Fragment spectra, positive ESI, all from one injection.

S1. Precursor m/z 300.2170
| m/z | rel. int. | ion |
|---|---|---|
| 59.049 | 166 | C3H7O+ |
| 82.032 | 34 |  |
| 84.927 | 31 |  |
| 117.091 | 109 | C6H13O2+ |
| 121.065 | 188 | C8H9O+ |
| 149.096 | 999 | C10H13O+ |
| 207.138 | 181 | C13H19O2+ |
| 216.173 | 31 |  |
| 221.244 | 60 |  |
| 283.190 | 51 | C16H27O4+ |
What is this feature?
Ion formula C16H30NO4+; adduct and structure open. Observed at 1096 s.

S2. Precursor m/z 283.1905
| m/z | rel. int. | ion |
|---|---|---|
| 59.049 | 168 | C3H7O+ |
| 69.070 | 56 | C5H9+ |
| 71.086 | 66 | C5H11+ |
| 109.065 | 56 | C7H9O+ |
| 121.065 | 403 | C8H9O+ |
| 121.102 | 54 | C9H13+ |
| 149.096 | 999 | C10H13O+ |
| 155.926 | 41 |  |
| 221.245 | 51 |  |
| 254.761 | 38 |  |
Annotation?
C16H27O4+; most likely C16H26O4 as [M+H]+. No structure assigned. Observed at 1097 s.

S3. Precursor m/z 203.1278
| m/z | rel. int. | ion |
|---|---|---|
| 83.086 | 395 | C6H11+ |
| 97.101 | 667 | C7H13+ |
| 107.086 | 258 | C8H11+ |
| 111.081 | 208 | C7H11O+ |
| 125.096 | 999 | C8H13O+ |
| 135.080 | 194 | C9H11O+ |
| 153.091 | 190 | C9H13O2+ |
| 161.096 | 698 |  |
| 189.113 | 349 | C9H17O4+ |
| 203.128 | 656 | precursor |
Best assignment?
Ion formula C10H19O4+; adduct and structure open. Observed at 1111 s.

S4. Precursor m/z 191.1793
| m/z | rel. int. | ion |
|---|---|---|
| 57.070 | 73 | C4H9+ |
| 59.049 | 172 |  |
| 83.086 | 108 | C6H11+ |
| 93.070 | 147 | C7H9+ |
| 107.086 | 343 | C8H11+ |
| 119.086 | 159 | C9H11+ |
| 121.101 | 254 | C9H13+ |
| 135.117 | 999 | C10H15+ |
| 149.133 | 119 | C11H17+ |
| 191.180 | 419 | precursor |
What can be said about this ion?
Ion formula C14H23+; adduct and structure open. Observed at 1114 s.

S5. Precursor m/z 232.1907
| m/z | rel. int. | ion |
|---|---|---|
| 81.070 | 78 | C6H9+ |
| 107.086 | 76 | C8H11+ |
| 127.112 | 279 | C8H15O+ |
| 137.133 | 174 | C10H17+ |
| 147.117 | 116 | C11H15+ |
| 201.149 | 999 | C11H21O3+ |
| 206.955 | 72 |  |
| 215.165 | 111 | C12H23O3+ |
| 218.139 | 78 |  |
| 218.150 | 90 |  |
Identity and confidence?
Ion formula C12H26NO3+; adduct and structure open. Class: Fatty Acyls. Observed at 1115 s.

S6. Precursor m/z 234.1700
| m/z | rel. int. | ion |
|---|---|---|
| 97.101 | 115 | C7H13+ |
| 125.096 | 329 | C8H13O+ |
| 135.081 | 102 | C9H11O+ |
| 153.091 | 96 | C9H13O2+ |
| 155.070 | 147 |  |
| 173.081 | 269 |  |
| 203.128 | 999 | C10H19O4+ |
| 217.107 | 748 |  |
| 217.144 | 140 | C11H21O4+ |
| 218.995 | 69 |  |
Best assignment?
C11H24NO4+; most likely C11H20O4 as [M+NH4]+. No structure assigned. Observed at 1117 s.
Chance of each structure for C11H20O4 [M+NH4]+: Dimethyl azelate, COC(=O)CCCCCCCC(=O)OC: 0.06; dimethyl 2-hexylpropanedioate, CCCCCCC(C(=O)OC)C(=O)OC: 0.05; dimethyl 2-(4-methylpentyl)propanedioate, COC(=O)C(CCCC(C)C)C(=O)OC: 0.04; 10-Methoxy-10-oxodecanoic acid, COC(=O)CCCCCCCCC(=O)O: 0.03; something else: 0.82

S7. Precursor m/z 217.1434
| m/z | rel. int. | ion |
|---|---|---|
| 69.070 | 321 | C5H9+ |
| 89.060 | 193 | C4H9O2+ |
| 97.101 | 194 | C7H13+ |
| 111.044 | 410 | C6H7O2+ |
| 111.117 | 602 | C8H15+ |
| 125.096 | 506 | C8H13O+ |
| 129.055 | 218 | C6H9O3+ |
| 155.070 | 919 | C8H11O3+ |
| 173.081 | 999 | C8H13O4+ |
| 203.128 | 419 | C10H19O4+ |
What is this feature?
C11H21O4+; most likely C11H20O4 as [M+H]+. No structure assigned. Observed at 1117 s.

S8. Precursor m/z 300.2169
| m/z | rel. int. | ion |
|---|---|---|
| 75.952 | 36 |  |
| 121.065 | 204 | C8H9O+ |
| 149.096 | 999 | C10H13O+ |
| 158.877 | 42 |  |
| 207.138 | 122 | C13H19O2+ |
| 217.057 | 50 |  |
| 217.067 | 179 |  |
What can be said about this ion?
C16H30NO4+; most likely C16H26O4 as [M+NH4]+. No structure assigned. Observed at 1118 s.

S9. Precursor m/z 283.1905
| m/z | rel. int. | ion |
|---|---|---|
| 57.070 | 70 | C4H9+ |
| 69.070 | 71 | C5H9+ |
| 83.086 | 101 | C6H11+ |
| 93.070 | 74 | C7H9+ |
| 95.086 | 63 | C7H11+ |
| 109.101 | 64 | C8H13+ |
| 121.065 | 285 | C8H9O+ |
| 149.096 | 999 | C10H13O+ |
| 149.133 | 81 | C11H17+ |
| 220.869 | 64 |  |
Identity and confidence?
C16H27O4+; most likely C16H26O4 as [M+H]+. No structure assigned. Observed at 1121 s.

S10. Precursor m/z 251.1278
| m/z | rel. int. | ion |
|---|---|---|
| 59.049 | 166 | C3H7O+ |
| 98.984 | 125 |  |
| 117.091 | 64 | C6H13O2+ |
| 139.039 | 36 |  |
| 149.024 | 999 | C8H5O3+ |
| 152.047 | 47 |  |
| 191.179 | 35 |  |
| 219.175 | 44 |  |
| 233.190 | 32 |  |
| 251.126 | 54 | precursor |
Best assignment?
C14H19O4+; most likely C14H18O4 as [M+H]+. No structure assigned. Class: Benzene and substituted derivatives. Observed at 1136 s.
Chance of each structure for C14H18O4 [M+H]+: 2-O-butyl 1-O-ethyl benzene-1,2-dicarboxylate, CCCCOC(=O)c1ccccc1C(=O)OCC: 0.10; something else: 0.90

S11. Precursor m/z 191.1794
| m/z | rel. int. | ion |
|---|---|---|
| 57.070 | 227 | C4H9+ |
| 59.049 | 863 |  |
| 85.101 | 197 | C6H13+ |
| 89.060 | 184 |  |
| 93.070 | 140 | C7H9+ |
| 107.086 | 269 | C8H11+ |
| 121.101 | 207 | C9H13+ |
| 135.117 | 999 | C10H15+ |
| 173.096 | 219 |  |
| 191.180 | 508 | precursor |
Best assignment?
Ion formula C14H23+; adduct and structure open. Possibly formed in the source. Observed at 1146 s.

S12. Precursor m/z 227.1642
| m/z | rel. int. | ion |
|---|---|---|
| 93.070 | 320 | C7H9+ |
| 95.086 | 405 | C7H11+ |
| 107.086 | 300 | C8H11+ |
| 109.101 | 499 | C8H13+ |
| 121.101 | 378 | C9H13+ |
| 135.117 | 991 | C10H15+ |
| 149.133 | 999 | C11H17+ |
| 151.148 | 579 |  |
| 153.128 | 659 | C10H17O+ |
| 191.180 | 599 |  |
What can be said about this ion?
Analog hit: Methyl jasmonate | CCC=CCC1C(=O)CCC1CC(=O)OC | [M+H]+ | delta +2.0157 | +H2. Formula C13H22O3, [M+H]+. The link is tentative. Observed at 1153 s.

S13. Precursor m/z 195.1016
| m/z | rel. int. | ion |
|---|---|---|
| 89.060 | 482 |  |
| 95.049 | 439 | C6H7O+ |
| 121.101 | 155 | C9H13+ |
| 133.086 | 168 |  |
| 149.059 | 176 | C9H9O2+ |
| 163.039 | 973 |  |
| 167.070 | 999 | C9H11O3+ |
| 177.091 | 133 | C11H13O2+ |
| 177.164 | 331 |  |
| 195.101 | 243 | precursor |
What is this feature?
C11H15O3+; most likely C11H14O3 as [M+H]+. No structure assigned. Observed at 1168 s.
Chance of each structure for C11H14O3 [M+H]+: Deoxyarbutin, Oc1ccc(OC2CCCCO2)cc1: 0.08; Ethyl 4-ethoxybenzoate, CCOC(=O)c1ccc(OCC)cc1: 0.05; something else: 0.87

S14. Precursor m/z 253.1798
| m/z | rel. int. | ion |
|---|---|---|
| 57.070 | 46 | C4H9+ |
| 97.029 | 56 | C5H5O2+ |
| 98.984 | 50 |  |
| 123.045 | 44 | C7H7O2+ |
| 141.055 | 295 | C7H9O3+ |
| 179.107 | 122 | C11H15O2+ |
| 197.117 | 999 | C11H17O3+ |
| 217.196 | 30 |  |
| 235.133 | 30 |  |
| 253.180 | 291 | precursor |
Identity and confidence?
C15H25O3+; most likely C15H24O3 as [M+H]+. No structure assigned. Observed at 1192 s.
Chance of each structure for C15H24O3 [M+H]+: 5,7-ditert-butyl-8-oxabicyclo[3.2.1]octane-3,6-dione, CC(C)(C)C1C(=O)C2(C(C)(C)C)CC(=O)CC1O2: 0.09; CC(C)(C)CC(=O)C=CC=CC(=O)OC(C)(C)C (in silico): 0.04; something else: 0.87

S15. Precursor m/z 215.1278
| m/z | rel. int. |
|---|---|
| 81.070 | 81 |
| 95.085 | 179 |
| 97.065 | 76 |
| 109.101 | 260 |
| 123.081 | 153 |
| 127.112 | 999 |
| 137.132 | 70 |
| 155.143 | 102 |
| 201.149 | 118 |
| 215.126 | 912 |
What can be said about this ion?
Unassigned. Observed at 1194 s.

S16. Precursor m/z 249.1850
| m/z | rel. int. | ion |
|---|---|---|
| 59.049 | 62 | C3H7O+ |
| 118.078 | 30 |  |
| 133.065 | 24 |  |
| 150.068 | 68 |  |
| 161.096 | 999 | C11H13O+ |
| 176.120 | 125 | C12H16O+• |
| 249.185 | 291 | precursor |
What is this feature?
Ion formula C16H25O2+; adduct and structure open. Observed at 1253 s.

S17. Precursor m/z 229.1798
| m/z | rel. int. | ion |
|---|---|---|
| 81.070 | 429 | C6H9+ |
| 95.086 | 999 | C7H11+ |
| 101.060 | 438 | C5H9O2+ |
| 108.045 | 738 |  |
| 109.101 | 515 | C8H13+ |
| 141.091 | 575 | C8H13O2+ |
| 151.148 | 494 | C11H19+ |
| 169.159 | 619 | C11H21O+ |
| 215.164 | 440 | C12H23O3+ |
| 229.180 | 883 | precursor |
Which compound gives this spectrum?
C13H25O3+; most likely C13H24O3 as [M+H]+. No structure assigned. Observed at 1263 s.

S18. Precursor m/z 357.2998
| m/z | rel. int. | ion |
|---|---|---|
| 83.086 | 324 | C6H11+ |
| 95.086 | 337 | C7H11+ |
| 97.101 | 300 | C7H13+ |
| 109.101 | 235 | C8H13+ |
| 121.101 | 290 | C9H13+ |
| 135.117 | 334 | C10H15+ |
| 247.242 | 375 | C18H31+ |
| 265.253 | 810 | C18H33O+ |
| 339.290 | 788 | C21H39O3+ |
| 357.300 | 999 | precursor |
Which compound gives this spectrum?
MG 18:1, C21H40O4, [M+H]+ (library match). Double-bond position and branching are not determined. Observed at 1267 s.

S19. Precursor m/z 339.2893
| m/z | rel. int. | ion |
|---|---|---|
| 69.070 | 69 | C5H9+ |
| 81.070 | 96 | C6H9+ |
| 83.085 | 119 | C6H11+ |
| 95.086 | 124 | C7H11+ |
| 97.101 | 106 | C7H13+ |
| 109.101 | 72 | C8H13+ |
| 135.117 | 75 | C10H15+ |
| 217.256 | 77 |  |
| 265.253 | 106 | C18H33O+ |
| 339.290 | 999 | precursor |
Which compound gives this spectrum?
Ion formula C21H39O3+; adduct and structure open. Class: Glycerolipids. Observed at 1279 s.

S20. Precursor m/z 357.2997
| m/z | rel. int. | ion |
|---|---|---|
| 81.070 | 228 | C6H9+ |
| 83.086 | 256 | C6H11+ |
| 95.086 | 373 | C7H11+ |
| 109.101 | 240 | C8H13+ |
| 121.101 | 354 | C9H13+ |
| 135.117 | 363 | C10H15+ |
| 247.242 | 511 | C18H31+ |
| 265.253 | 999 | C18H33O+ |
| 339.289 | 883 | C21H39O3+ |
| 357.300 | 257 | precursor |
Annotation?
C21H40O4, seen as [M+H]+: MG 18:1. Observed at 1288 s.

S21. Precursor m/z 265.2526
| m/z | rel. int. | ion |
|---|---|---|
| 69.070 | 80 | C5H9+ |
| 81.070 | 108 | C6H9+ |
| 83.085 | 75 | C6H11+ |
| 95.086 | 157 | C7H11+ |
| 107.086 | 93 | C8H11+ |
| 121.101 | 193 | C9H13+ |
| 135.117 | 147 | C10H15+ |
| 191.180 | 80 | C14H23+ |
| 247.242 | 256 | C18H31+ |
| 265.253 | 999 | precursor |
What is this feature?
Ion formula C18H33O+; adduct and structure open. Class: Fatty Acyls. Possibly an in-source product of S20. Observed at 1289 s.

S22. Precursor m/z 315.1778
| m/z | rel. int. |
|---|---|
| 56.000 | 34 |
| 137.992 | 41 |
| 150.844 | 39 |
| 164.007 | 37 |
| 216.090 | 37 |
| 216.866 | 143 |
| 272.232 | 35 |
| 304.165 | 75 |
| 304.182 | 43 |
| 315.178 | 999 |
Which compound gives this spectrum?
Unknown. Observed at 1317 s.

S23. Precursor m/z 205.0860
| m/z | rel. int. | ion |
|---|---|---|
| 57.070 | 158 | C4H9+ |
| 87.044 | 873 | C4H7O2+ |
| 105.034 | 21 |  |
| 149.023 | 999 | C8H5O3+ |
| 149.132 | 30 |  |
| 167.034 | 24 |  |
Which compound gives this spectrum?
Ion formula C12H13O3+; adduct and structure open. Observed at 1331 s.

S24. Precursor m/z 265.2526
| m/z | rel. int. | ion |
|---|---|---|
| 69.070 | 143 | C5H9+ |
| 81.070 | 150 | C6H9+ |
| 83.086 | 160 | C6H11+ |
| 95.086 | 163 | C7H11+ |
| 97.101 | 186 | C7H13+ |
| 121.101 | 166 | C9H13+ |
| 135.117 | 178 | C10H15+ |
| 149.133 | 150 | C11H17+ |
| 247.242 | 526 | C18H31+ |
| 265.253 | 999 | precursor |
What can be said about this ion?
Ion formula C18H33O+; adduct and structure open. Class: Fatty Acyls. Observed at 1348 s.

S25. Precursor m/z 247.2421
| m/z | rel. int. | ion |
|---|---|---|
| 81.070 | 84 | C6H9+ |
| 95.086 | 124 | C7H11+ |
| 107.086 | 91 | C8H11+ |
| 109.101 | 78 | C8H13+ |
| 121.101 | 197 | C9H13+ |
| 135.117 | 249 | C10H15+ |
| 149.133 | 191 | C11H17+ |
| 163.148 | 162 | C12H19+ |
| 177.164 | 90 | C13H21+ |
| 247.242 | 999 | precursor |
Identity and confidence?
Ion formula C18H31+; adduct and structure open. Observed at 1349 s.

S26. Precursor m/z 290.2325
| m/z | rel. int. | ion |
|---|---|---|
| 91.075 | 60 | C4H11O2+ |
| 115.943 | 60 |  |
| 130.851 | 60 |  |
| 163.148 | 300 | C12H19+ |
| 168.202 | 66 |  |
| 173.133 | 135 | C13H17+ |
| 181.159 | 170 | C12H21O+ |
| 189.839 | 77 |  |
| 217.252 | 229 |  |
| 259.190 | 999 | C14H27O4+ |
Which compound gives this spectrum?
C15H32NO4+; most likely C15H28O4 as [M+NH4]+. No structure assigned. Observed at 1357 s.

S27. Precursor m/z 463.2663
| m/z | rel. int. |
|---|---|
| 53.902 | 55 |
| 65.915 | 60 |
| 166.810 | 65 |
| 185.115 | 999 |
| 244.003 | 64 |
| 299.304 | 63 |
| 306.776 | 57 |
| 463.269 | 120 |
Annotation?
Not annotated. Observed at 1359 s.

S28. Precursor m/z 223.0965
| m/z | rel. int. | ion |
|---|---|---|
| 149.024 | 999 | C8H5O3+ |
| 177.055 | 408 | C10H9O3+ |
| 214.997 | 250 |  |
| 223.095 | 67 | precursor |
Which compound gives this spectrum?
C12H15O4+; most likely C12H14O4 as [M+H]+. No structure assigned. Observed at 1365 s.
Chance of each structure for C12H14O4 [M+H]+: Diethyl phthalate, CCOC(=O)c1ccccc1C(=O)OCC: 0.49; something else: 0.51

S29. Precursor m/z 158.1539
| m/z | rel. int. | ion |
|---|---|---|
| 57.070 | 32 | C4H9+ |
| 81.081 | 25 |  |
| 87.073 | 24 |  |
| 102.091 | 163 | C5H12NO+ |
| 140.115 | 37 |  |
| 141.086 | 31 |  |
| 152.093 | 25 |  |
| 158.154 | 999 | precursor |
What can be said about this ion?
C9H20NO+; most likely C9H19NO as [M+H]+. No structure assigned. Observed at 1369 s.
Chance of each structure for C9H19NO [M+H]+: N,N-dibutylformamide, CCCCN(C=O)CCCC: 0.27; N-tert-butyl-2,2-dimethylpropanamide, CC(C)(C)NC(=O)C(C)(C)C: 0.04; something else: 0.69

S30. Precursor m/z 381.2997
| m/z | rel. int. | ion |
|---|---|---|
| 69.070 | 155 | C5H9+ |
| 83.086 | 139 | C6H11+ |
| 95.086 | 237 | C7H11+ |
| 97.101 | 209 | C7H13+ |
| 109.101 | 118 | C8H13+ |
| 121.101 | 102 | C9H13+ |
| 135.117 | 106 | C10H15+ |
| 215.836 | 147 |  |
| 265.253 | 158 | C18H33O+ |
| 381.300 | 999 | precursor |
Annotation?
Ion formula C23H41O4+; adduct and structure open. Class: Glycerolipids. Possibly formed in the source. Observed at 1373 s.

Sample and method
MS platform: Q Exactive HF
Study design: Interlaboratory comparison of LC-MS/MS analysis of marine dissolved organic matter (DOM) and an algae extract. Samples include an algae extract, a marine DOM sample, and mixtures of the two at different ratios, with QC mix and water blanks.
Run details: run type: blank; method: positive mode LC-MS/MS, Q Exactive HF
Study: DOM Interlab-LCMS 2021 - Lab24
